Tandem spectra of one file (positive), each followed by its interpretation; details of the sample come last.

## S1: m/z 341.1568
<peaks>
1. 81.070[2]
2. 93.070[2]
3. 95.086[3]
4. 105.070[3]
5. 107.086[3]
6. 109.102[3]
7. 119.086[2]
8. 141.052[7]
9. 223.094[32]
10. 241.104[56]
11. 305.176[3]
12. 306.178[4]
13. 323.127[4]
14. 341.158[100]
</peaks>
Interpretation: Ion C15H26NaO7+, likely [M+Na]+ of C15H26O7; structure open. (p = 0.90). Retention time: 7.3 min.
Peak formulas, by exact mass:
81.070 = C6H9+
93.070 = C7H9+
95.086 = C7H11+
105.070 = C8H9+
107.086 = C8H11+
109.102 = C8H13+
119.086 = C9H11+
141.052 = C5H10NaO3+
223.094 = C10H16NaO4+
241.104 = C10H18NaO5+
341.158 = C15H26NaO7+ precursor

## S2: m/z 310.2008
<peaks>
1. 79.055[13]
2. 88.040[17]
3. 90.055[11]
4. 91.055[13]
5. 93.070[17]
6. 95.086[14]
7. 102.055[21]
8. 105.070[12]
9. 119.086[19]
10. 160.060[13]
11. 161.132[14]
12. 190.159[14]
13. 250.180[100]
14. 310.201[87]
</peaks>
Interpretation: Composition C17H28NO4+; not identified further. (p = 1.00). Retention time: 6.9 min.
Peak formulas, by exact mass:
79.055 = C6H7+
88.040 = C3H6NO2+
90.055 = C3H8NO2+
91.055 = C7H7+
93.070 = C7H9+
95.086 = C7H11+
102.055 = C4H8NO2+
105.070 = C8H9+
119.086 = C9H11+
160.060 = C6H10NO4+
161.132 = C12H17+
190.159 = C13H20N+
250.180 = C15H24NO2+ (C2H4O2 lost)
310.201 = C17H28NO4+ precursor

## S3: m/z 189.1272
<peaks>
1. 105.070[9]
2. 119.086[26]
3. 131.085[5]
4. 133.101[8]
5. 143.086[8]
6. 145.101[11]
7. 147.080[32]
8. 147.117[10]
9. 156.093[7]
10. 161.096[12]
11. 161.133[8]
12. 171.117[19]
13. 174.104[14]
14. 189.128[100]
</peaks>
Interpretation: Composition C13H17O+; not identified further. (p = 1.00). Retention time: 7.2 min.
Peak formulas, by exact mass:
105.070 = C8H9+ (C5H8O lost)
119.086 = C9H11+ (C4H6O lost)
131.085 = C10H11+ (C3H6O lost)
133.101 = C10H13+ (C3H4O lost)
143.086 = C11H11+ (C2H6O lost)
145.101 = C11H13+ (C2H4O lost)
147.080 = C10H11O+ (C3H6 lost)
147.117 = C11H15+ (C2H2O lost)
156.093 = C12H12+•
161.096 = C11H13O+ (C2H4 lost)
161.133 = C12H17+ (CO lost)
171.117 = C13H15+ (H2O lost)
174.104 = C12H14O+•
189.128 = C13H17O+ precursor

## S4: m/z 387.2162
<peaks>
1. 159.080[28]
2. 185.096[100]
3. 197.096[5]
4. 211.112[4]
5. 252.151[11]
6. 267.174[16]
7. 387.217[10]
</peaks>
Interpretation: Composition C23H31O5+; not identified further. (p = 0.99). Retention time: 7.3 min.
Peak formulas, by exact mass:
159.080 = C11H11O+
185.096 = C13H13O+
197.096 = C14H13O+
211.112 = C15H15O+
252.151 = C18H20O+•
267.174 = C19H23O+
387.217 = C23H31O5+ precursor

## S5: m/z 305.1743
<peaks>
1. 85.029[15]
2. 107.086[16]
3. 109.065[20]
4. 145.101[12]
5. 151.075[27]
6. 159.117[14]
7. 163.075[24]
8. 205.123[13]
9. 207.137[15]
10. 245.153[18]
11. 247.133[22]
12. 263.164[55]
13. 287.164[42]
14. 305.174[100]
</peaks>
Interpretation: Composition C18H25O4+; not identified further. (p = 1.00). Retention time: 7.3 min.
Peak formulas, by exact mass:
85.029 = C4H5O2+
107.086 = C8H11+
109.065 = C7H9O+
145.101 = C11H13+
151.075 = C9H11O2+
159.117 = C12H15+
163.075 = C10H11O2+
205.123 = C13H17O2+
207.137 = C13H19O2+ (C5H6O2 lost)
245.153 = C16H21O2+ (C2H4O2 lost)
247.133 = C15H19O3+ (C3H6O lost)
263.164 = C16H23O3+ (C2H2O lost)
287.164 = C18H23O3+ (H2O lost)
305.174 = C18H25O4+ precursor

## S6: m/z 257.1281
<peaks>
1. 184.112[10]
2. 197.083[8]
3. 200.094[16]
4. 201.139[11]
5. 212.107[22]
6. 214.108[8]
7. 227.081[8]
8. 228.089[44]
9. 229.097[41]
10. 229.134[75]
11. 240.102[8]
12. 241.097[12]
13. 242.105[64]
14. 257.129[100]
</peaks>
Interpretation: Composition C15H17N2O2+; not identified further. May be an in-source fragment. (p = 1.00). Retention time: 7.3 min.
Peak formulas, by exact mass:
184.112 = C13H14N+ (C2H3NO2 lost)
197.083 = C13H11NO+•
200.094 = C12H12N2O+•
201.139 = C13H17N2+ (C2O2 lost)
212.107 = C14H14NO+ (CH3NO lost)
227.081 = C13H11N2O2+ (C2H6 lost)
228.089 = C13H12N2O2+•
229.097 = C13H13N2O2+ (C2H4 lost)
229.134 = C14H17N2O+ (CO lost)
240.102 = C15H14NO2+ (NH3 lost)
241.097 = C14H13N2O2+ (CH4 lost)
242.105 = C14H14N2O2+•
257.129 = C15H17N2O2+ precursor

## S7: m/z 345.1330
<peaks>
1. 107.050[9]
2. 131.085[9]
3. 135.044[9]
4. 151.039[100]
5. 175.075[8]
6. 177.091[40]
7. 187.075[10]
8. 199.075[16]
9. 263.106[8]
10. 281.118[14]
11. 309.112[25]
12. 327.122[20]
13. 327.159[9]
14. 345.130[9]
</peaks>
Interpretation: Composition C19H21O6+; not identified further. (p = 1.00). Retention time: 7.3 min.
Peak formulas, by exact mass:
107.050 = C7H7O+
131.085 = C10H11+
135.044 = C8H7O2+
151.039 = C8H7O3+
175.075 = C11H11O2+
177.091 = C11H13O2+
187.075 = C12H11O2+
199.075 = C13H11O2+
263.106 = C18H15O2+ (CH6O4 lost)
281.118 = C18H17O3+ (CH2O2 + H2O lost)
309.112 = C19H17O4+ (2 H2O lost)
327.122 = C19H19O5+ (H2O lost)
345.130 = C19H21O6+ precursor

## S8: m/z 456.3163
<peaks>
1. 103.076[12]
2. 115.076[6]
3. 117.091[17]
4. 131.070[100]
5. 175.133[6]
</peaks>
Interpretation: Ion C21H46NO9+, likely [M+NH4]+ of C21H42O9; structure open. (p = 0.95). Retention time: 7.2 min.
Peak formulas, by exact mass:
103.076 = C5H11O2+
115.076 = C6H11O2+
117.091 = C6H13O2+
131.070 = C6H11O3+
175.133 = C9H19O3+
Structure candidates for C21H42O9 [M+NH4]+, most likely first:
CC(O)COC(C)COC(C)COC(C)COC(C)COC(C)COC(C)C(=O)O (in silico) 19%
CC(O)COC(C)COC(C)COC(C)COC(C)COC(C)COCCC(=O)O 8%
none of these 73%

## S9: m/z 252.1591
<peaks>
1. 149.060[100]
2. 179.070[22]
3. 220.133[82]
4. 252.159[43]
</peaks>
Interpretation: Ion C14H22NO3+, likely [M+H]+ of C14H21NO3; structure open. (p = 1.00). Retention time: 7.2 min.
Peak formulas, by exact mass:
149.060 = C9H9O2+
179.070 = C10H11O3+ (C4H11N lost)
220.133 = C13H18NO2+ (CH4O lost)
252.159 = C14H22NO3+ precursor
Structure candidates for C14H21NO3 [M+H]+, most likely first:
CCN(CC)C(=O)c1cccc(C(OC)OC)c1 (in silico) 14%
N,N-diethyl-4-methoxy-3-(methoxymethyl)benzamide, CCN(CC)C(=O)c1ccc(OC)c(COC)c1 4%
none of these 82%

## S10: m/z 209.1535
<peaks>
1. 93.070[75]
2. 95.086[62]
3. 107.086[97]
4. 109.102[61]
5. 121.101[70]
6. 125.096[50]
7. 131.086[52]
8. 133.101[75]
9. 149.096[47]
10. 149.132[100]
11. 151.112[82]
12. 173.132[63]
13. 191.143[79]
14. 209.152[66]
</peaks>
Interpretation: Composition C13H21O2+; not identified further. (p = 1.00). Retention time: 7.0 min.
Peak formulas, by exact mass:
93.070 = C7H9+
95.086 = C7H11+
107.086 = C8H11+
109.102 = C8H13+
121.101 = C9H13+ (C4H8O2 lost)
125.096 = C8H13O+ (C5H8O lost)
131.086 = C10H11+ (C3H10O2 lost)
133.101 = C10H13+ (C3H8O2 lost)
149.096 = C10H13O+ (C3H8O lost)
149.132 = C11H17+ (C2H4O2 lost)
151.112 = C10H15O+ (C3H6O lost)
173.132 = C13H17+ (2 H2O lost)
191.143 = C13H19O+ (H2O lost)
209.152 = C13H21O2+ precursor

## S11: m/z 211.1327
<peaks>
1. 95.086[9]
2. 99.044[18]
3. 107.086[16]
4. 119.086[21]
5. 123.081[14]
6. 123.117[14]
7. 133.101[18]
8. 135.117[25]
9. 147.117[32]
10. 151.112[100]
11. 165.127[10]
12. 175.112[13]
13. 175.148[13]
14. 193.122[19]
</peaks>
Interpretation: Ion C12H19O3+, likely [M+H]+ of C12H18O3; structure open. (p = 0.85). Retention time: 6.9 min.
Peak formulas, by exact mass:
95.086 = C7H11+
99.044 = C5H7O2+
107.086 = C8H11+
119.086 = C9H11+ (C3H8O3 lost)
123.081 = C8H11O+ (C4H8O2 lost)
123.117 = C9H15+ (C3H4O3 lost)
133.101 = C10H13+ (C2H6O3 lost)
135.117 = C10H15+ (C2H4O3 lost)
147.117 = C11H15+ (CH2O2 + H2O lost)
151.112 = C10H15O+ (C2H4O2 lost)
165.127 = C11H17O+ (CH2O2 lost)
175.112 = C12H15O+ (2 H2O lost)
193.122 = C12H17O2+ (H2O lost)

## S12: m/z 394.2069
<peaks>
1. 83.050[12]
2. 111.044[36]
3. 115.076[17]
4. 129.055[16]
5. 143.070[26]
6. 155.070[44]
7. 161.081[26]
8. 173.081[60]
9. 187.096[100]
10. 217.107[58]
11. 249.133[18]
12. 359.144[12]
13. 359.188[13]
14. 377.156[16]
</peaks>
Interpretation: Ion C17H32NO9+, likely [M+NH4]+ of C17H28O9; structure open. Likely class: Carboxylic acids and derivatives. (p = 0.92). Retention time: 6.9 min.
Peak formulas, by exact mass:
83.050 = C5H7O+
111.044 = C6H7O2+
115.076 = C6H11O2+
129.055 = C6H9O3+
143.070 = C7H11O3+
155.070 = C8H11O3+
161.081 = C7H13O4+
173.081 = C8H13O4+
187.096 = C9H15O4+
217.107 = C10H17O5+
249.133 = C11H21O6+
Structure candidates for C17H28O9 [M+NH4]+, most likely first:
COC(=O)CCCCC(=O)OCCOCCOC(=O)CCCCC(=O)O (in silico) 14%
none of these 86%

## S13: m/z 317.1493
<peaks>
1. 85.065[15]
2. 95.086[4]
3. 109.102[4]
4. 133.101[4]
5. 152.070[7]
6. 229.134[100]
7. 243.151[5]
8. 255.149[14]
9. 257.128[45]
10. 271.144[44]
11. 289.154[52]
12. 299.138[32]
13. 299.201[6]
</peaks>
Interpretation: Ion C17H21N2O4+, likely [M+H]+ of C17H20N2O4; structure open. (p = 0.83). Retention time: 7.3 min.
Peak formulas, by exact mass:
85.065 = C5H9O+
95.086 = C7H11+
109.102 = C8H13+
133.101 = C10H13+
152.070 = C8H10NO2+
229.134 = C14H17N2O+ (C3H4O3 lost)
255.149 = C16H19N2O+ (CH2O3 lost)
257.128 = C15H17N2O2+ (C2H4O2 lost)
271.144 = C16H19N2O2+ (CH2O2 lost)
289.154 = C16H21N2O3+ (CO lost)
Structure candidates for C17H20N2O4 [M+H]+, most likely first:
CCC1=C(C)C(=O)NC1=Cc1[nH]c(C=O)c(CCC(=O)O)c1C (in silico) 11%
CCC1=C(C)C(=Cc2[nH]c(C=O)c(CCC(=O)O)c2C)NC1=O (in silico) 5%
none of these 84%

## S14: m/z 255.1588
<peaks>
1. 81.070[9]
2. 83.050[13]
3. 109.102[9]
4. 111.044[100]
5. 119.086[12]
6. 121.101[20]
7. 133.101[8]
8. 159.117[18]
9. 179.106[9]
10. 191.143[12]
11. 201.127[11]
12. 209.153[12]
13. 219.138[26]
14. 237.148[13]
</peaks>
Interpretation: Ion C14H23O4+, likely [M+H]+ of C14H22O4; structure open. (p = 0.96). Retention time: 6.9 min.
Peak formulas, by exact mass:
81.070 = C6H9+
83.050 = C5H7O+
109.102 = C8H13+
111.044 = C6H7O2+
119.086 = C9H11+
121.101 = C9H13+
133.101 = C10H13+
159.117 = C12H15+ (C2H8O4 lost)
179.106 = C11H15O2+ (C3H8O2 lost)
191.143 = C13H19O+ (CH2O2 + H2O lost)
201.127 = C14H17O+ (3 H2O lost)
209.153 = C13H21O2+ (CH2O2 lost)
219.138 = C14H19O2+ (2 H2O lost)
237.148 = C14H21O3+ (H2O lost)

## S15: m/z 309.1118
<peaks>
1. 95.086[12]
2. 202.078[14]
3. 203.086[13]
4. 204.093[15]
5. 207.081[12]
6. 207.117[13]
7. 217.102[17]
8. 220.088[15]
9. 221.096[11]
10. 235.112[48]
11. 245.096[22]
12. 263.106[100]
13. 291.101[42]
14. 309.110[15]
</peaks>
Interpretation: Composition C19H17O4+; not identified further. (p = 1.00). Retention time: 7.0 min.
Peak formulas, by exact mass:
95.086 = C7H11+
202.078 = C16H10+•
203.086 = C16H11+
204.093 = C16H12+•
207.081 = C15H11O+
207.117 = C16H15+
217.102 = C17H13+ (C2H4O4 lost)
220.088 = C16H12O+•
221.096 = C16H13O+ (C3H4O3 lost)
235.112 = C17H15O+ (C2H2O3 lost)
245.096 = C18H13O+ (CH2O2 + H2O lost)
263.106 = C18H15O2+ (CH2O2 lost)
291.101 = C19H15O3+ (H2O lost)
309.110 = C19H17O4+ precursor

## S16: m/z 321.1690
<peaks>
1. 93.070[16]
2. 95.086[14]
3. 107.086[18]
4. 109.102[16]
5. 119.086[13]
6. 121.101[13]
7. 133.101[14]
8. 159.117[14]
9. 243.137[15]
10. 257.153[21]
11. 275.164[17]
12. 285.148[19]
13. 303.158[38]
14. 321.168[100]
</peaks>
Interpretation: Not annotated. Retention time: 7.0 min.

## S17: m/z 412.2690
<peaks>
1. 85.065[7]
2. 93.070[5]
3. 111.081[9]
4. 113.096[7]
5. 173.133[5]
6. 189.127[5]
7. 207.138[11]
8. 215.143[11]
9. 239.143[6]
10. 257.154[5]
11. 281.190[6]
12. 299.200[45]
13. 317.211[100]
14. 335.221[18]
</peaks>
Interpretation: Ion C22H38NO6+, likely [M+NH4]+ of C22H34O6; structure open. (p = 0.99). Retention time: 7.1 min.
Peak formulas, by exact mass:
85.065 = C5H9O+
93.070 = C7H9+
111.081 = C7H11O+
113.096 = C7H13O+
173.133 = C13H17+
189.127 = C13H17O+
207.138 = C13H19O2+
215.143 = C15H19O+
281.190 = C20H25O+
299.200 = C20H27O2+
317.211 = C20H29O3+ (C2H9NO3 lost)
335.221 = C20H31O4+ (C2H7NO2 lost)

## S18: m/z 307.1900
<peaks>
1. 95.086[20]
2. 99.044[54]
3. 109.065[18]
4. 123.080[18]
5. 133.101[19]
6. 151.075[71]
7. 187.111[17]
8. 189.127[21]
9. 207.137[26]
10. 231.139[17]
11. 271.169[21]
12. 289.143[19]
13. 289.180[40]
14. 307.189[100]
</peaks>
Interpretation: Composition C18H27O4+; not identified further. (p = 1.00). Retention time: 7.2 min.
Peak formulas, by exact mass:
95.086 = C7H11+
99.044 = C5H7O2+
109.065 = C7H9O+
123.080 = C8H11O+
133.101 = C10H13+
151.075 = C9H11O2+
187.111 = C13H15O+
189.127 = C13H17O+
207.137 = C13H19O2+
231.139 = C15H19O2+ (C3H8O2 lost)
271.169 = C18H23O2+ (2 H2O lost)
289.180 = C18H25O3+ (H2O lost)
307.189 = C18H27O4+ precursor

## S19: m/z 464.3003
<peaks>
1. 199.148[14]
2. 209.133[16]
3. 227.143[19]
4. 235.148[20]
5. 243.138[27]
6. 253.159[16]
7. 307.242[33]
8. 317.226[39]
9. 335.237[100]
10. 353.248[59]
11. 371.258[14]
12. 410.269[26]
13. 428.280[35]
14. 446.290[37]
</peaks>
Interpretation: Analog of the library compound (CC(CCC(=O)OCCN)C1CCC2C3C(O)CC4CC(O)CCC4(C)C3CC(=O)C12C); mass difference +13.9793, +O -H2. That gives C26H41NO6 ([M+H]+). Probably CH2 oxidized to a carbonyl; the site is not known. The formula is firmer than the structure. Retention time: 7.1 min.
Peak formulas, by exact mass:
199.148 = C15H19+
227.143 = C16H19O+
243.138 = C16H19O2+
253.159 = C18H21O+
307.242 = C23H31+
317.226 = C24H29+
335.237 = C24H31O+
353.248 = C24H33O2+
371.258 = C24H35O3+ (C2H7NO3 lost)
410.269 = C26H36NO3+ (3 H2O lost)
428.280 = C26H38NO4+ (2 H2O lost)
446.290 = C26H40NO5+ (H2O lost)

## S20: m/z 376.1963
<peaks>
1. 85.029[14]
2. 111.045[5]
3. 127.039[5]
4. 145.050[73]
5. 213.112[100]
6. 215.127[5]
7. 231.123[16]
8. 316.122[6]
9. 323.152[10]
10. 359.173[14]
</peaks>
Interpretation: Ion C17H30NO8+, likely [M+NH4]+ of C17H26O8; structure open. (p = 0.94). Retention time: 7.1 min.
Peak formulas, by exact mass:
85.029 = C4H5O2+
111.045 = C6H7O2+
127.039 = C6H7O3+
145.050 = C6H9O4+
213.112 = C11H17O4+
231.123 = C11H19O5+

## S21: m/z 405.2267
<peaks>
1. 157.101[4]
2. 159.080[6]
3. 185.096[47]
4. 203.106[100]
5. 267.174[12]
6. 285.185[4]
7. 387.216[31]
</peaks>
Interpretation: Composition C23H33O6+; not identified further. (p = 1.00). Retention time: 7.3 min.
Peak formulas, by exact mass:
157.101 = C12H13+
159.080 = C11H11O+
185.096 = C13H13O+
203.106 = C13H15O2+
267.174 = C19H23O+
285.185 = C19H25O2+
387.216 = C23H31O5+ (H2O lost)

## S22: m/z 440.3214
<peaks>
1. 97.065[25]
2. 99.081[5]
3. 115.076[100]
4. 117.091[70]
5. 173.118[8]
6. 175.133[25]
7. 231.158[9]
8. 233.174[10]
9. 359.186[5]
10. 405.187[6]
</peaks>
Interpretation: Ion C21H46NO8+, likely [M+NH4]+ of C21H42O8; structure open. (p = 0.96). Retention time: 7.3 min.
Peak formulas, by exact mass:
97.065 = C6H9O+
99.081 = C6H11O+
115.076 = C6H11O2+
117.091 = C6H13O2+
173.118 = C9H17O3+
175.133 = C9H19O3+
231.158 = C12H23O4+
233.174 = C12H25O4+

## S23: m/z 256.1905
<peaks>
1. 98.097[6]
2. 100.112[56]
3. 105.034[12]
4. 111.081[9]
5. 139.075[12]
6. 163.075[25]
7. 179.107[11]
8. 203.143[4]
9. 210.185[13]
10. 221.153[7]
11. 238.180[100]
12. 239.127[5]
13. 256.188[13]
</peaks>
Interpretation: Ion C14H26NO3+, likely [M+H]+ of C14H25NO3; structure open. (p = 0.91). Retention time: 7.3 min.
Peak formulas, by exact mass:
98.097 = C6H12N+
100.112 = C6H14N+
105.034 = C7H5O+
111.081 = C7H11O+
139.075 = C8H11O2+
179.107 = C11H15O2+ (C3H11NO lost)
203.143 = C14H19O+ (2 H2O + NH3 lost)
210.185 = C13H24NO+ (CH2O2 lost)
221.153 = C14H21O2+ (H2O + NH3 lost)
238.180 = C14H24NO2+ (H2O lost)
256.188 = C14H26NO3+ precursor

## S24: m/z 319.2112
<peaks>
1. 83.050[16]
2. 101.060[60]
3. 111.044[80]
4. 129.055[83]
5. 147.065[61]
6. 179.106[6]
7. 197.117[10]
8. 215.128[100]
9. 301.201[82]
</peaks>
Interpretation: Ion C16H31O6+, likely [M+H]+ of C16H30O6; structure open. (p = 1.00). Retention time: 7.4 min.
Peak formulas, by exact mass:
83.050 = C5H7O+
101.060 = C5H9O2+
111.044 = C6H7O2+
129.055 = C6H9O3+
147.065 = C6H11O4+
215.128 = C11H19O4+
301.201 = C16H29O5+ (H2O lost)
Structure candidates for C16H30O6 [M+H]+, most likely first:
bis(3-hydroxy-2,2-dimethylpropyl) hexanedioate, CC(C)(CO)COC(=O)CCCCC(=O)OCC(C)(C)CO 21%
bis(5-hydroxypentyl) hexanedioate, O=C(CCCCC(=O)OCCCCCO)OCCCCCO 5%
none of these 74%

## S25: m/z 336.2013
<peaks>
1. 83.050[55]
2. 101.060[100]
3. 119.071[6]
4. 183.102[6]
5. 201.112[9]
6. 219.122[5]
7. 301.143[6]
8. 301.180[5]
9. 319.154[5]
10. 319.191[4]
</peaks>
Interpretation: Composition C15H30NO7+; not identified further. (p = 0.92). Retention time: 7.3 min.
Peak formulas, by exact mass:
83.050 = C5H7O+
101.060 = C5H9O2+
119.071 = C5H11O3+
183.102 = C10H15O3+
201.112 = C10H17O4+
219.122 = C10H19O5+

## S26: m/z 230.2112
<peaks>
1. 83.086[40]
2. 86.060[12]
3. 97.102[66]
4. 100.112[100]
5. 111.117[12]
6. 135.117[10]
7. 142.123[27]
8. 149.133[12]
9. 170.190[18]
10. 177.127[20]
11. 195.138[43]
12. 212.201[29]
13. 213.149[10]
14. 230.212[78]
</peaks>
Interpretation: Composition C13H28NO2+; not identified further. (p = 0.98). Retention time: 7.2 min.
Peak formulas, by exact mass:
83.086 = C6H11+
86.060 = C4H8NO+
97.102 = C7H13+
100.112 = C6H14N+
111.117 = C8H15+
135.117 = C10H15+ (C3H13NO2 lost)
142.123 = C8H16NO+ (C5H12O lost)
149.133 = C11H17+ (C2H11NO2 lost)
170.190 = C11H24N+ (C2H4O2 lost)
212.201 = C13H26NO+ (H2O lost)
230.212 = C13H28NO2+ precursor

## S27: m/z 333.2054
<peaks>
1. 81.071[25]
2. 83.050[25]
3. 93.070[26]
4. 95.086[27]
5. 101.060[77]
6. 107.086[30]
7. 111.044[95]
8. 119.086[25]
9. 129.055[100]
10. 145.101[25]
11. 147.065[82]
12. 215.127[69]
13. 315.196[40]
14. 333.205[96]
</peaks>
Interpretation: Composition C20H29O4+; not identified further. (p = 0.99). Retention time: 7.4 min.
Peak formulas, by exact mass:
81.071 = C6H9+
83.050 = C5H7O+
93.070 = C7H9+
95.086 = C7H11+
101.060 = C5H9O2+
107.086 = C8H11+
111.044 = C6H7O2+
119.086 = C9H11+
129.055 = C6H9O3+
145.101 = C11H13+
147.065 = C6H11O4+
215.127 = C11H19O4+
315.196 = C20H27O3+ (H2O lost)
333.205 = C20H29O4+ precursor

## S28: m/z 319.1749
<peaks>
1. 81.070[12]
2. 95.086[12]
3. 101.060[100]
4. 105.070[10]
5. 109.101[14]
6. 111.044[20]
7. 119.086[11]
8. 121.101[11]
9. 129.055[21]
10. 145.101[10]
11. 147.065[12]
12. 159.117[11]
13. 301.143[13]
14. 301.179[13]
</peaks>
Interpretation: Composition C15H27O7+; not identified further. Another ion of the same compound would help confirm this. (p = 0.96). Retention time: 7.0 min.
Peak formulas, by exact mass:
81.070 = C6H9+
95.086 = C7H11+
101.060 = C5H9O2+
105.070 = C8H9+
109.101 = C8H13+
111.044 = C6H7O2+
119.086 = C9H11+
121.101 = C9H13+
129.055 = C6H9O3+
145.101 = C11H13+
147.065 = C6H11O4+
159.117 = C12H15+

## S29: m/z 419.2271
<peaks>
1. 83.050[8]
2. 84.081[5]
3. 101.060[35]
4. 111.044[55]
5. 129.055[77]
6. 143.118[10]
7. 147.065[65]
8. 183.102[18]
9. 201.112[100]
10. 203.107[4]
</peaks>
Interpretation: Tentative: (AA-BD)2 linear (C20H34O9, [M+H]+), O=C(O)CCCCC(=O)OCCCCOC(=O)CCCCC(=O)OCCCCO, or a close isomer. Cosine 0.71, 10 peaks. Retention time: 7.4 min.
Peak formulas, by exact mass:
83.050 = C5H7O+
101.060 = C5H9O2+
111.044 = C6H7O2+
129.055 = C6H9O3+
147.065 = C6H11O4+
183.102 = C10H15O3+
201.112 = C10H17O4+

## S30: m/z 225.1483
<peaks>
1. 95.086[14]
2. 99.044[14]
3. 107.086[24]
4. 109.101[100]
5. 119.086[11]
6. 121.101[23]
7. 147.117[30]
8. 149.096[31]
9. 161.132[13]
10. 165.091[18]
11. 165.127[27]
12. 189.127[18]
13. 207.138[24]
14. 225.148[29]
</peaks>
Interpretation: Ion C13H21O3+, likely [M+H]+ of C13H20O3; structure open. (p = 0.90). Retention time: 7.1 min.
Peak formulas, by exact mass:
95.086 = C7H11+
99.044 = C5H7O2+
107.086 = C8H11+
109.101 = C8H13+
119.086 = C9H11+
121.101 = C9H13+
147.117 = C11H15+ (C2H6O3 lost)
149.096 = C10H13O+ (C3H8O2 lost)
161.132 = C12H17+ (CH2O2 + H2O lost)
165.091 = C10H13O2+ (C3H8O lost)
165.127 = C11H17O+ (C2H4O2 lost)
189.127 = C13H17O+ (2 H2O lost)
207.138 = C13H19O2+ (H2O lost)
225.148 = C13H21O3+ precursor

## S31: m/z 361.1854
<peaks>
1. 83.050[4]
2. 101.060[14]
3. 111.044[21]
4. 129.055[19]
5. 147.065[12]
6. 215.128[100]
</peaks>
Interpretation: Composition C17H29O8+; not identified further. (p = 0.98). Retention time: 7.3 min.
Peak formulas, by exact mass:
83.050 = C5H7O+
101.060 = C5H9O2+
111.044 = C6H7O2+
129.055 = C6H9O3+
147.065 = C6H11O4+
215.128 = C11H19O4+

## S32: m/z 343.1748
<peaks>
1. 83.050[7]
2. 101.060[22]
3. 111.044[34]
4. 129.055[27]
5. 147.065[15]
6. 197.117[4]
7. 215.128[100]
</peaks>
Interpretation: Composition C17H27O7+; not identified further. (p = 0.96). Retention time: 7.3 min.
Peak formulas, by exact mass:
83.050 = C5H7O+
101.060 = C5H9O2+
111.044 = C6H7O2+
129.055 = C6H9O3+
147.065 = C6H11O4+
197.117 = C11H17O3+
215.128 = C11H19O4+

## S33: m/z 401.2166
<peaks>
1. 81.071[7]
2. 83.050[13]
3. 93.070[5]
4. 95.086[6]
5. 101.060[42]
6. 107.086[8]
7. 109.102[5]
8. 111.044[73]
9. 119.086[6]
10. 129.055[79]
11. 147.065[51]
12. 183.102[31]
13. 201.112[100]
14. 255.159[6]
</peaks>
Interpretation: Composition C20H33O8+; not identified further. (p = 1.00). Retention time: 7.4 min.
Peak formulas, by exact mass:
81.071 = C6H9+
83.050 = C5H7O+
93.070 = C7H9+
95.086 = C7H11+
101.060 = C5H9O2+
107.086 = C8H11+
109.102 = C8H13+
111.044 = C6H7O2+
119.086 = C9H11+
129.055 = C6H9O3+
147.065 = C6H11O4+
183.102 = C10H15O3+
201.112 = C10H17O4+
255.159 = C14H23O4+

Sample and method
Source given for the study: environmental samples
Acquired on: Q Exactive
Depth (m): 10
Extract: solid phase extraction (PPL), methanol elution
Material: seawater dissolved organic matter
Method: C18 reverse phase, Q Exactive
Setting: nearshore
Project: DOM samples from Aruba 2019
Repository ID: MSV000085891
